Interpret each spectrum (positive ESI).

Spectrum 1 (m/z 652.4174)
strong (>30%): 109.100 [C8H13+] 467.410 [C29H55O4+] 468.411 509.452
medium (5-30%): 91.052 95.088 97.102 [C7H13+] 124.127 137.137 156.132 180.181 184.891 197.188 [C13H25O+] 199.206 [C13H27O+] 203.128 [C10H19O4+] 243.190 256.203 268.269 271.220 379.225 [C18H36O6P+] 453.806 510.465
Annotation: phosphatidylserine; PS 26:0; C32H62NO10P; [M+H]+. It comes off at 562 s.

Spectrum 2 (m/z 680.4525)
strong (>30%): 495.443 [C31H59O4+] 497.445
medium (5-30%): 85.100 [C6H13+] 95.085 [C7H11+] 109.103 125.132 [C9H17+] 138.053 [C7H8NO2+] 179.171 197.186 271.230 284.218 299.003 304.827 470.119 495.271 [C23H44O9P+] 496.274 496.459 496.500 514.912 552.322 556.315 663.458
Annotation: PS 28:0, C34H66NO10P, [M+H]+; phosphatidylserine by its class-specific fragments. It comes off at 477 s.

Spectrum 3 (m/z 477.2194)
strong (>30%): 140.071 [C7H10NO2+] 183.111 [C9H15N2O2+] 185.088 203.102 [C8H15N2O4+] 229.116 [C10H17N2O4+] 231.097 [C9H15N2O5+]
medium (5-30%): 85.082 86.095 101.073 102.055 [C4H8NO2+] 118.086 [C5H12NO2+] 129.103 [C6H13N2O+] 141.099 146.057 147.077 [C5H11N2O3+] 158.081 [C7H12NO3+] 159.076 [C6H11N2O3+] 203.065 [C7H11N2O5+] 205.112 213.086 [C9H13N2O4+] 230.119 241.079
Annotation: Likely formula C19H32N4O10 ([M+H]+, ion C19H33N4O10+). Likely class: Polypeptides. It comes off at 118 s.
Possible structures for C19H32N4O10 [M+H]+ (probability): CC(C)C(NC(=O)C(CCC(=O)O)NC(=O)C(CCC(=O)O)NC(=O)C(N)C(C)O)C(=O)O (in silico) (0.14); other (0.86)

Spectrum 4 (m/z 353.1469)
strong (>30%): 120.081 [C8H10N+] 188.067 [C9H11NNaO2+]
medium (5-30%): 86.099 88.080 103.054 [C8H7+] 107.054 121.088 128.091 130.084 131.049 [C9H7O+] 132.099 134.014 143.120 144.106 147.109 166.084 [C7H13NNaO2+] 167.086 189.120 190.102 212.121 230.134 235.126
Annotation: The ion is C18H22N2NaO4+. This ion alone may not settle the call. It comes off at 52 s.

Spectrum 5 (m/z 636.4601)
strong (>30%): 495.439 [C31H59O4+]
medium (5-30%): 109.099 111.120 120.083 123.123 135.001 148.055 151.006 175.025 197.188 225.218 254.136 269.056 [C12H14O5P+] 271.088 357.054 385.743 402.276 [C21H41NO4P+] 412.075 459.141 495.384 496.445 497.436
Annotation: Fragments are those of a phosphatidylethanolamine. Mass fits PE 28:0, C33H66NO8P, as [M+H]+. It comes off at 482 s.

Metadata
Study organism: Homo sapiens
MS platform: maXis
Preparation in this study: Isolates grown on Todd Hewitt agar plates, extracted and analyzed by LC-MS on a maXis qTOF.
Medium: Todd Hewitt agar
Material: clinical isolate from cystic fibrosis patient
Study: CF Strains Todd Hewitt Agar
Repository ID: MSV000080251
